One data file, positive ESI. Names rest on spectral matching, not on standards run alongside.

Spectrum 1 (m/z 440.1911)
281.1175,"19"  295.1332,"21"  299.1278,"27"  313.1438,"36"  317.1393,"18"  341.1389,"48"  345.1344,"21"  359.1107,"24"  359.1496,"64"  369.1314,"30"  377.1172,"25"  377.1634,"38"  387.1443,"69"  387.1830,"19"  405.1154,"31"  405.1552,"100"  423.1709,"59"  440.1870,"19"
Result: Likely formula C21H26O9 ([M+NH4]+, ion C21H30NO9+). Estimated probability 0.94. Retention 4.6 min.
Fragment ions: 281.1175 C18H17O3+; 295.1332 C19H19O3+; 299.1278 C18H19O4+; 313.1438 C19H21O4+; 317.1393 C18H21O5+; 341.1389 C20H21O5+; 345.1344 C19H21O6+; 359.1496 C20H23O6+; 387.1443 C21H23O7+; 405.1552 C21H25O8+; 440.1870 C21H30NO9+ precursor

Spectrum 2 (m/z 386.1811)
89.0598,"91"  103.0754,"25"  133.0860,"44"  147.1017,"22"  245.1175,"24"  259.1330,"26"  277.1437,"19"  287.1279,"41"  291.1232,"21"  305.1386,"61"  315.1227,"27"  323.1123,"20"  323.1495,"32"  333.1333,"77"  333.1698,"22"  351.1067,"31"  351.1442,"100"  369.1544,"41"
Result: Likely formula C18H24O8 ([M+NH4]+, ion C18H28NO8+). Estimated probability 0.99. Retention 4.6 min.
Fragment ions: 89.0598 C4H9O2+; 103.0754 C5H11O2+; 133.0860 C6H13O3+; 147.1017 C7H15O3+; 245.1175 C15H17O3+; 259.1330 C16H19O3+; 277.1437 C16H21O4+; 287.1279 C17H19O4+; 291.1232 C16H19O5+; 305.1386 C17H21O5+; 315.1227 C18H19O5+; 323.1123 C16H19O7+; 323.1495 C17H23O6+; 333.1333 C18H21O6+; 351.1442 C18H23O7+; 369.1544 C18H25O8+

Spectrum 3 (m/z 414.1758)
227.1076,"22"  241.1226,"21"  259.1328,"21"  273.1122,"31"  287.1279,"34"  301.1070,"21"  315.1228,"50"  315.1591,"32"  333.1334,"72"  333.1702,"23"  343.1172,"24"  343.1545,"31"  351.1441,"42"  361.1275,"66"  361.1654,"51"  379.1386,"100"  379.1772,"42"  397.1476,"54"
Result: Likely formula C19H24O9 ([M+NH4]+, ion C19H28NO9+). Estimated probability 0.98. Retention 4.6 min.
Fragment ions: 227.1076 C15H15O2+; 241.1226 C16H17O2+; 259.1328 C16H19O3+; 273.1122 C16H17O4+; 287.1279 C17H19O4+; 301.1070 C17H17O5+; 315.1228 C18H19O5+; 333.1334 C18H21O6+; 343.1172 C19H19O6+; 351.1441 C18H23O7+; 361.1275 C19H21O7+; 379.1386 C19H23O8+

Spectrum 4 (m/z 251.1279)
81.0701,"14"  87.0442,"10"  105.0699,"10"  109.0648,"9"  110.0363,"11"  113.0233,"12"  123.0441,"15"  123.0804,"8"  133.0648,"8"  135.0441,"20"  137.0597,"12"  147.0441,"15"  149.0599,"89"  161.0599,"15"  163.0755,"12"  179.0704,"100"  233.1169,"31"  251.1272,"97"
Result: Composition C14H19O4+; not identified further. Estimated probability 1.00. Retention 4.7 min.
Fragment ions: 81.0701 C6H9+; 87.0442 C4H7O2+; 105.0699 C8H9+; 109.0648 C7H9O+; 110.0363 C6H6O2+•; 113.0233 C5H5O3+; 123.0441 C7H7O2+; 123.0804 C8H11O+; 133.0648 C9H9O+; 135.0441 C8H7O2+; 137.0597 C8H9O2+; 147.0441 C9H7O2+; 149.0599 C9H9O2+; 161.0599 C10H9O2+; 163.0755 C10H11O2+; 179.0704 C10H11O3+; 233.1169 C14H17O3+; 251.1272 C14H19O4+ precursor

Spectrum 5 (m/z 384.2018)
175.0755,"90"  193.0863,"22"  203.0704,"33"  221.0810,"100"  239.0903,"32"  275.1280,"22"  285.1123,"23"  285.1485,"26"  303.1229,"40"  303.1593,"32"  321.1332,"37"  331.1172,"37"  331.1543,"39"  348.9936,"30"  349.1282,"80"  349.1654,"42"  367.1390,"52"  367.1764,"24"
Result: Likely formula C19H26O7 ([M+NH4]+, ion C19H30NO7+). Estimated probability 0.96. Retention 4.7 min.
Fragment ions: 175.0755 C11H11O2+; 193.0863 C11H13O3+; 203.0704 C12H11O3+; 221.0810 C12H13O4+; 275.1280 C16H19O4+; 285.1123 C17H17O4+; 285.1485 C18H21O3+; 303.1229 C17H19O5+; 303.1593 C18H23O4+; 321.1332 C17H21O6+; 331.1543 C19H23O5+; 349.1654 C19H25O6+; 367.1764 C19H27O7+

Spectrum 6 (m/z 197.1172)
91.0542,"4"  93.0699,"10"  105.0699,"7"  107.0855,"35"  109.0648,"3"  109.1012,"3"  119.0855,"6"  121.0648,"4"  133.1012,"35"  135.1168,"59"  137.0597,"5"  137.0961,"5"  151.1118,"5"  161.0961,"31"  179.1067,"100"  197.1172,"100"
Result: Putatively Loliolide (C11H16O3, [M+H]+): CC1(C)CC(O)CC2(C)OC(=O)C=C12. Retention 4.8 min.
Fragment ions: 91.0542 C7H7+; 93.0699 C7H9+; 105.0699 C8H9+; 107.0855 C8H11+; 109.0648 C7H9O+; 109.1012 C8H13+; 119.0855 C9H11+; 121.0648 C8H9O+; 133.1012 C10H13+; 135.1168 C10H15+; 137.0597 C8H9O2+; 137.0961 C9H13O+; 151.1118 C10H15O+; 161.0961 C11H13O+; 179.1067 C11H15O2+; 197.1172 C11H17O3+ precursor

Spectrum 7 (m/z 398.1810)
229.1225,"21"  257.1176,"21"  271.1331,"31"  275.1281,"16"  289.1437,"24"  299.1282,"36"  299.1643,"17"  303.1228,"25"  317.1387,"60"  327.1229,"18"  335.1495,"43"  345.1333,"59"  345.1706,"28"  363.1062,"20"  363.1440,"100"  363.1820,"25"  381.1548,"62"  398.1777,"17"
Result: Likely formula C19H24O8 ([M+NH4]+, ion C19H28NO8+). Estimated probability 0.99. Retention 4.8 min.
Fragment ions: 229.1225 C15H17O2+; 257.1176 C16H17O3+; 271.1331 C17H19O3+; 275.1281 C16H19O4+; 289.1437 C17H21O4+; 299.1282 C18H19O4+; 303.1228 C17H19O5+; 317.1387 C18H21O5+; 327.1229 C19H19O5+; 335.1495 C18H23O6+; 345.1333 C19H21O6+; 363.1440 C19H23O7+; 381.1548 C19H25O8+; 398.1777 C19H28NO8+ precursor

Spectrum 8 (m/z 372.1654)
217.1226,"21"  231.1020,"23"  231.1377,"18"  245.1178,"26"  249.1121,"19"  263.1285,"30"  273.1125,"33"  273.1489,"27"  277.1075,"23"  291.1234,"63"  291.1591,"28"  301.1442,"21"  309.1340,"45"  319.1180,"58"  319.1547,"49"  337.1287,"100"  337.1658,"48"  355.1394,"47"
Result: Likely formula C17H22O8 ([M+NH4]+, ion C17H26NO8+). Estimated probability 0.96. Retention 4.8 min.
Fragment ions: 217.1226 C14H17O2+; 231.1020 C14H15O3+; 231.1377 C15H19O2+; 245.1178 C15H17O3+; 249.1121 C14H17O4+; 263.1285 C15H19O4+; 273.1125 C16H17O4+; 277.1075 C15H17O5+; 291.1234 C16H19O5+; 309.1340 C16H21O6+; 319.1180 C17H19O6+; 337.1287 C17H21O7+; 355.1394 C17H23O8+

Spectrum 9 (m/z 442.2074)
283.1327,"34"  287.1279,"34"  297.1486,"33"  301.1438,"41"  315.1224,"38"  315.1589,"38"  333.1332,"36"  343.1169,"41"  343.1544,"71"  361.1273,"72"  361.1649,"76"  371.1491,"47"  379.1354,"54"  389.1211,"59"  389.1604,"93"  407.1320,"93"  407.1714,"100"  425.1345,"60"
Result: Likely formula C21H28O9 ([M+NH4]+, ion C21H32NO9+). Estimated probability 0.96. Retention 4.9 min.
Fragment ions: 283.1327 C18H19O3+; 297.1486 C19H21O3+; 301.1438 C18H21O4+; 315.1224 C18H19O5+; 315.1589 C19H23O4+; 333.1332 C18H21O6+; 343.1544 C20H23O5+; 361.1649 C20H25O6+; 371.1491 C21H23O6+; 389.1604 C21H25O7+; 407.1714 C21H27O8+

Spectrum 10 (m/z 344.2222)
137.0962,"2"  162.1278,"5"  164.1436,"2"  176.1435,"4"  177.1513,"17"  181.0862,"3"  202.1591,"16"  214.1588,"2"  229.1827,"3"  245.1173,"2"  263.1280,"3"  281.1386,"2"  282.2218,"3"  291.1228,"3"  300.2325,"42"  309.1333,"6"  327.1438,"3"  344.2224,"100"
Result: Composition C21H30NO3+; not identified further. Estimated probability 0.94. Retention 4.9 min.
Fragment ions: 137.0962 C9H13O+; 162.1278 C11H16N+; 164.1436 C11H18N+; 176.1435 C12H18N+; 177.1513 C12H19N+•; 181.0862 C10H13O3+; 202.1591 C14H20N+; 214.1588 C15H20N+; 245.1173 C15H17O3+; 282.2218 C20H28N+; 300.2325 C20H30NO+; 344.2224 C21H30NO3+ precursor

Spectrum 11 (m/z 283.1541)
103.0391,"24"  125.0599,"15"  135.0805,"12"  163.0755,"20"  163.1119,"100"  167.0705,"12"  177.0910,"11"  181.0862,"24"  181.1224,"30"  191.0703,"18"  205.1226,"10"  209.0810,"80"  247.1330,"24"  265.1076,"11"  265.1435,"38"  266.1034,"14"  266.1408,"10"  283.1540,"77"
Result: Composition C15H23O5+; not identified further. Estimated probability 1.00. Retention 5.0 min.
Fragment ions: 103.0391 C4H7O3+; 125.0599 C7H9O2+; 135.0805 C9H11O+; 163.0755 C10H11O2+; 163.1119 C11H15O+; 167.0705 C9H11O3+; 177.0910 C11H13O2+; 181.0862 C10H13O3+; 181.1224 C11H17O2+; 205.1226 C13H17O2+; 209.0810 C11H13O4+; 247.1330 C15H19O3+; 265.1435 C15H21O4+; 283.1540 C15H23O5+ precursor

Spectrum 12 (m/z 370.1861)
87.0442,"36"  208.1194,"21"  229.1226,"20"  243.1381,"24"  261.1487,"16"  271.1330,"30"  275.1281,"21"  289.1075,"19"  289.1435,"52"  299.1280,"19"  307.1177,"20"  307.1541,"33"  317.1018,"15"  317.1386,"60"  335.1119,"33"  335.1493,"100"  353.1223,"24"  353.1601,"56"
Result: Likely formula C18H24O7 ([M+NH4]+, ion C18H28NO7+). Estimated probability 0.97. Retention 5.1 min.
Fragment ions: 87.0442 C4H7O2+; 229.1226 C15H17O2+; 243.1381 C16H19O2+; 261.1487 C16H21O3+; 271.1330 C17H19O3+; 275.1281 C16H19O4+; 289.1075 C16H17O5+; 289.1435 C17H21O4+; 299.1280 C18H19O4+; 307.1177 C16H19O6+; 307.1541 C17H23O5+; 317.1386 C18H21O5+; 335.1493 C18H23O6+; 353.1601 C18H25O7+

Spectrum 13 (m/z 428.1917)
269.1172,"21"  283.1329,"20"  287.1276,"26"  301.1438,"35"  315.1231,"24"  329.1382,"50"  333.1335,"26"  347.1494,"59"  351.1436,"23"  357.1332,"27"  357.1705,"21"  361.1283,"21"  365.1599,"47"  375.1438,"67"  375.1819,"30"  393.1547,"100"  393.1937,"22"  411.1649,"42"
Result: Likely formula C20H26O9 ([M+NH4]+, ion C20H30NO9+). Estimated probability 0.98. Retention 5.2 min.
Fragment ions: 269.1172 C17H17O3+; 283.1329 C18H19O3+; 287.1276 C17H19O4+; 301.1438 C18H21O4+; 315.1231 C18H19O5+; 329.1382 C19H21O5+; 333.1335 C18H21O6+; 347.1494 C19H23O6+; 351.1436 C18H23O7+; 357.1332 C20H21O6+; 361.1283 C19H21O7+; 365.1599 C19H25O7+; 375.1438 C20H23O7+; 393.1547 C20H25O8+; 411.1649 C20H27O9+

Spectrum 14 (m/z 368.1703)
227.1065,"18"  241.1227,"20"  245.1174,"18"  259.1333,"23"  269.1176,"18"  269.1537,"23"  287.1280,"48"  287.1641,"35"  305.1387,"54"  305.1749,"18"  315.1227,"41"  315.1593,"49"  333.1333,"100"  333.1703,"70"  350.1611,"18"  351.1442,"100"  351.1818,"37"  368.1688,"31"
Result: Likely formula C18H22O7 ([M+NH4]+, ion C18H26NO7+). Estimated probability 0.97. Retention 5.2 min.
Fragment ions: 227.1065 C15H15O2+; 241.1227 C16H17O2+; 245.1174 C15H17O3+; 259.1333 C16H19O3+; 269.1176 C17H17O3+; 287.1280 C17H19O4+; 305.1387 C17H21O5+; 315.1227 C18H19O5+; 333.1333 C18H21O6+; 350.1611 C18H24NO6+; 351.1442 C18H23O7+; 368.1688 C18H26NO7+ precursor

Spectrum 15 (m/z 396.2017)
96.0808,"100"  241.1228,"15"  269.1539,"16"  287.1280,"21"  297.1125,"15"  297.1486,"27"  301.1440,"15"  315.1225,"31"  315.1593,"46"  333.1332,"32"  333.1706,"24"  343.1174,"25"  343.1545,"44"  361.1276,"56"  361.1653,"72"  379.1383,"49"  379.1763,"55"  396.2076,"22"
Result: Composition C20H30NO7+; not identified further. Estimated probability 1.00. Retention 5.2 min.
Fragment ions: 269.1539 C18H21O2+; 287.1280 C17H19O4+; 297.1125 C18H17O4+; 297.1486 C19H21O3+; 301.1440 C18H21O4+; 315.1225 C18H19O5+; 315.1593 C19H23O4+; 333.1332 C18H21O6+; 333.1706 C19H25O5+; 343.1545 C20H23O5+; 361.1653 C20H25O6+; 379.1763 C20H27O7+

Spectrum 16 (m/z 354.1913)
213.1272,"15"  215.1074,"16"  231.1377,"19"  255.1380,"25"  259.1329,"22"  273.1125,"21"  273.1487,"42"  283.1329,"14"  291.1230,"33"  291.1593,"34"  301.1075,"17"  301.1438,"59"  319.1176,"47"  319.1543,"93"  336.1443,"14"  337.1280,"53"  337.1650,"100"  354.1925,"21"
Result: Likely formula C18H24O6 ([M+NH4]+, ion C18H28NO6+). Estimated probability 0.99. Retention 5.2 min.
Fragment ions: 213.1272 C15H17O+; 231.1377 C15H19O2+; 255.1380 C17H19O2+; 259.1329 C16H19O3+; 273.1125 C16H17O4+; 273.1487 C17H21O3+; 283.1329 C18H19O3+; 291.1230 C16H19O5+; 291.1593 C17H23O4+; 301.1438 C18H21O4+; 319.1543 C18H23O5+; 337.1650 C18H25O6+; 354.1925 C18H28NO6+ precursor

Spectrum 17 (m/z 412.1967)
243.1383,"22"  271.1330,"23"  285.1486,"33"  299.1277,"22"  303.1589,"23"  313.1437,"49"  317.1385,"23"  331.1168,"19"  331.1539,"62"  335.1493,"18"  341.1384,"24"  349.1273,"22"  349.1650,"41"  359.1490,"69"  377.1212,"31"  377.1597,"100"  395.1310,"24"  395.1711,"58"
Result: Likely formula C20H26O8 ([M+NH4]+, ion C20H30NO8+). Estimated probability 0.97. Retention 5.3 min.
Fragment ions: 243.1383 C16H19O2+; 271.1330 C17H19O3+; 285.1486 C18H21O3+; 299.1277 C18H19O4+; 303.1589 C18H23O4+; 313.1437 C19H21O4+; 317.1385 C18H21O5+; 331.1539 C19H23O5+; 335.1493 C18H23O6+; 341.1384 C20H21O5+; 349.1650 C19H25O6+; 359.1490 C20H23O6+; 377.1597 C20H25O7+; 395.1711 C20H27O8+

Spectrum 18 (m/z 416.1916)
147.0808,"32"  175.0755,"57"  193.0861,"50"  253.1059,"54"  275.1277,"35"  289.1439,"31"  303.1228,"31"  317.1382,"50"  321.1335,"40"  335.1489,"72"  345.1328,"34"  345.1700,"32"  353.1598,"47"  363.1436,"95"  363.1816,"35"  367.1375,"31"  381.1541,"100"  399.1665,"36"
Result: Likely formula C19H26O9 ([M+NH4]+, ion C19H30NO9+). Estimated probability 0.96. Retention 5.3 min.
Fragment ions: 147.0808 C10H11O+; 175.0755 C11H11O2+; 193.0861 C11H13O3+; 275.1277 C16H19O4+; 289.1439 C17H21O4+; 303.1228 C17H19O5+; 317.1382 C18H21O5+; 321.1335 C17H21O6+; 335.1489 C18H23O6+; 345.1328 C19H21O6+; 353.1598 C18H25O7+; 363.1436 C19H23O7+; 381.1541 C19H25O8+; 399.1665 C19H27O9+

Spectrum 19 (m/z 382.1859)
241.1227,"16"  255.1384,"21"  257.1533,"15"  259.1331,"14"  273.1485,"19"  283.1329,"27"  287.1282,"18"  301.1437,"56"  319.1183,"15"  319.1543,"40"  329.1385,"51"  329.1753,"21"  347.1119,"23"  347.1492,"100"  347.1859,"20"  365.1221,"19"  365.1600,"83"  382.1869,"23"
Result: Composition C19H28NO7+; not identified further. Estimated probability 1.00. Retention 5.3 min.
Fragment ions: 241.1227 C16H17O2+; 255.1384 C17H19O2+; 257.1533 C17H21O2+; 259.1331 C16H19O3+; 273.1485 C17H21O3+; 283.1329 C18H19O3+; 287.1282 C17H19O4+; 301.1437 C18H21O4+; 319.1183 C17H19O6+; 319.1543 C18H23O5+; 329.1385 C19H21O5+; 347.1492 C19H23O6+; 365.1600 C19H25O7+; 382.1869 C19H28NO7+ precursor

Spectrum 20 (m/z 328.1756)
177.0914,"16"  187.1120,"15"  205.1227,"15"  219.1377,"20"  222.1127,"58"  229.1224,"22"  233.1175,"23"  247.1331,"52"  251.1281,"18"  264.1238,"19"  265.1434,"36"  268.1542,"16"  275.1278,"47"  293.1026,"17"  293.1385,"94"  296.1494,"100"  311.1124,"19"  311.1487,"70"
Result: Composition C16H26NO6+; not identified further. Estimated probability 1.00. Retention 5.4 min.
Fragment ions: 177.0914 C11H13O2+; 187.1120 C13H15O+; 205.1227 C13H17O2+; 219.1377 C14H19O2+; 222.1127 C12H16NO3+; 229.1224 C15H17O2+; 233.1175 C14H17O3+; 247.1331 C15H19O3+; 251.1281 C14H19O4+; 264.1238 C14H18NO4+; 265.1434 C15H21O4+; 268.1542 C14H22NO4+; 275.1278 C16H19O4+; 293.1385 C16H21O5+; 296.1494 C15H22NO5+; 311.1487 C16H23O6+

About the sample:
Source given for the study: Ocean Environmental Samples
MS platform: Q Exactive
Method: Q Exactive LC-MS
Dataset: 220420 PlumesBlooms EnvMetabOrbi
